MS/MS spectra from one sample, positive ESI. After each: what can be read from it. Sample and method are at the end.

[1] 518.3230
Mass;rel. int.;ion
86.0958;45;C5H12N+
104.1069;148;C5H14NO+
121.0999;24;
124.9970;63;
166.0623;47;C5H13NO3P+
184.0733;1000;C5H15NO4P+
185.0757;77;
258.1077;30;
500.3071;26;
515.3054;50;
516.3030;41;
518.3239;113;C26H49NO7P+ precursor
Lipid: LPC 18:3 (C26H48NO7P, [M+H]+). RT 358 s.

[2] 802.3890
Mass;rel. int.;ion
228.1340;136;C10H18N3O3+
229.1195;130;C11H13N6+
246.1431;203;
250.1180;104;C12H16N3O3+
256.1461;330;
274.1188;200;C14H16N3O3+
278.1158;64;
284.1393;475;C16H18N3O2+
285.1408;78;
315.1446;73;C16H19N4O3+
371.1700;89;
412.1993;419;
413.2025;88;
432.2268;76;C26H30N3O3+
529.2772;1000;
530.2794;310;
531.2819;66;
802.3871;161;C40H52N9O9+ precursor
C40H52N9O9+; most likely C40H51N9O9 as [M+H]+. No structure assigned. Likely class: Carboxylic acids and derivatives. (p = 0.92). RT 241 s.
Ranked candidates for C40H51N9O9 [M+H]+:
- 0.18 CC(C)C(NC(=O)C(CCC(N)=O)NC(=O)C(Cc1c[nH]c2ccccc12)NC(=O)C1CCCN1C(=O)C(Cc1c[nH]c2ccccc12)NC(=O)C(N)CO)C(=O)O (in silico)
- 0.82 not listed

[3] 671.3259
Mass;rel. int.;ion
84.0809;101;C5H10N+
86.0965;430;C5H12N+
120.0800;71;C8H10N+
129.1015;1000;C6H13N2O+
136.0753;131;C8H10NO+
165.0547;93;C9H9O3+
173.1277;438;C8H17N2O2+
182.0791;121;
197.1647;55;C11H21N2O+
201.1217;112;
226.1183;164;C10H16N3O3+
229.1534;54;
242.1862;71;C12H24N3O2+
271.1036;54;
388.1847;70;C26H24F2N+
423.2619;126;
483.2572;62;
593.3671;79;
Formula only (level 4): C36H40F2N8O3, [M+H]+. RT 218 s.

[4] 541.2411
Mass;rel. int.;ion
95.0462;11;
120.0820;15;
129.1017;10;
164.9225;9;
235.0935;14;
409.1884;10;
419.2225;11;
437.2310;65;C27H33O5+
438.2342;21;
439.2354;12;
463.2101;32;C28H31O6+ loss of H7NaO3
464.2086;26;
481.2182;375;C26H34NaO7+ loss of C2H4O2
482.2247;105;C26H35NaO7+•
483.2293;21;
523.2283;48;C28H36NaO8+ loss of H2O
524.2313;23;
541.2416;1000;C28H38NaO9+ precursor
C28H38NaO9+; most likely C28H38O9 as [M+Na]+. No structure assigned. (p = 0.98). RT 278 s.

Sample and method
Organism: Homo sapiens
Acquired on: maXis
Preparation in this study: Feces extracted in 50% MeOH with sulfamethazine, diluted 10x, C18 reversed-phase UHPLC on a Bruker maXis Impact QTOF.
Study design: Fecal samples from people with HIV who use opioids and methamphetamine were profiled by untargeted metabolomics. Each sample was run with and without a buffer, alongside blanks and standard mixes. The design mainly compares the two preparations.
This injection: treatment: no buffer; clinical group: HIV infection with opioid and methamphetamine addiction; method: C18 RP-UHPLC, Bruker maXis Impact; extract: 50% methanol; material: feces
Study: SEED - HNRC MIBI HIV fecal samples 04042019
Keywords: CMI, SEED, HIV, fecal, Human
Accession: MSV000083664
